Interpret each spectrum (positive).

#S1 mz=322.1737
abundant (over 33%)	225.121 [C9H18N2NaO3+]; 322.173 [C14H25N3NaO4+ (precursor)]
less abundant (8 to 33%)	70.065 [C4H8N+]; 86.096 [C5H12N+]; 138.053 [C5H9NNaO2+]
low abundance (up to 8%)	72.081 [C4H10N+]; 84.081 [C5H10N+]; 110.071 [C5H8N3+]; 112.037 [C3H7NNaO2+]; 120.081 [C8H10N+]; 129.102 [C6H13N2O+]; 164.068; 175.119; 226.125
C14H25N3NaO4+; most likely C14H25N3O4 as [M+Na]+. No structure assigned. Confidence 0.91. RT 1.9 min.
Structure candidates for C14H25N3O4 [M+Na]+, most likely first: Leu-Ala-Pro, CC(C)CC(N)C(=O)NC(C)C(=O)N1CCCC1C(=O)O, p=16% | Ile-Ala-Pro, CCC(C)C(N)C(=O)NC(C)C(=O)N1CCCC1C(=O)O, p=15% | not listed, p=69%

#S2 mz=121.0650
abundant (over 33%)	74.060; 79.018 [C5H3O+]; 88.023; 93.070 [C7H9+]; 103.054 [C8H7+]; 121.065 [C8H9O+ (precursor)]
less abundant (8 to 33%)	56.050; 56.965; 70.013; 91.054 [C7H7+]; 95.049 [C6H7O+]; 97.008; 102.055; 105.070
Ion formula C8H9O+; adduct and structure open. Confidence 1.00. RT 1.9 min.

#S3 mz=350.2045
abundant (over 33%)	70.065 [C4H8N+]; 116.071 [C5H10NO2+]; 120.081 [C8H10N+]; 350.205 [C16H29N3NaO4+ (precursor)]
less abundant (8 to 33%)	72.081 [C4H10N+]; 84.081 [C5H10N+]; 86.096 [C5H12N+]; 129.102 [C6H13N2O+]; 138.053 [C5H9NNaO2+]; 160.079; 162.091 [C10H12NO+]; 203.103 [C8H15N2O4+]; 207.113 [C11H15N2O2+]; 253.152 [C11H22N2NaO3+]
C16H29N3NaO4+; most likely C16H29N3O4 as [M+Na]+. No structure assigned. Confidence 0.90. RT 1.9 min.

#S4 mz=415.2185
abundant (over 33%)	70.065 [C4H8N+]; 72.081 [C4H10N+]; 86.096 [C5H12N+]; 129.102 [C6H13N2O+]; 229.155 [C11H21N2O3+]
less abundant (8 to 33%)	84.044 [C4H6NO+]; 84.081 [C5H10N+]; 102.055 [C4H8NO2+]; 120.081 [C8H10N+]; 157.097 [C7H13N2O2+]; 157.134 [C8H17N2O+]; 185.129 [C9H17N2O2+]; 242.150 [C11H20N3O3+]; 313.224 [C15H29N4O3+]
C18H31N4O7+; most likely C18H30N4O7 as [M+H]+. No structure assigned. Confidence 0.99. RT 1.8 min.

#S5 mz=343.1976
abundant (over 33%)	70.065 [C4H8N+]; 86.096 [C5H12N+]; 116.071 [C5H10NO2+]; 120.066 [C4H10NO3+]; 200.140 [C9H18N3O2+]
less abundant (8 to 33%)	72.081 [C4H10N+]; 74.060 [C3H8NO+]; 84.044 [C4H6NO+]; 84.081 [C5H10N+]; 102.055 [C4H8NO2+]; 127.087 [C6H11N2O+]; 129.102 [C6H13N2O+]; 155.082 [C7H11N2O2+]; 197.129 [C10H17N2O2+]
C15H27N4O5+; most likely C15H26N4O5 as [M+H]+. No structure assigned. Confidence 0.94. RT 1.9 min.
Structure candidates for C15H26N4O5 [M+H]+, most likely first: Asn-Ile-Pro, CCC(C)C(NC(=O)C(N)CC(N)=O)C(=O)N1CCCC1C(=O)O, p=29% | not listed, p=71%

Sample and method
Organism: Bacteroides ovatus
MS platform: Q Exactive
Preparation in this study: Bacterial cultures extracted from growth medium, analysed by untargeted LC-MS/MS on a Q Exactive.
Strain: G000154125 | Bacteroides ovatus ATCC 8483
Time: 72 h
Material: bacterial culture
Treatment: bile acids added
Project: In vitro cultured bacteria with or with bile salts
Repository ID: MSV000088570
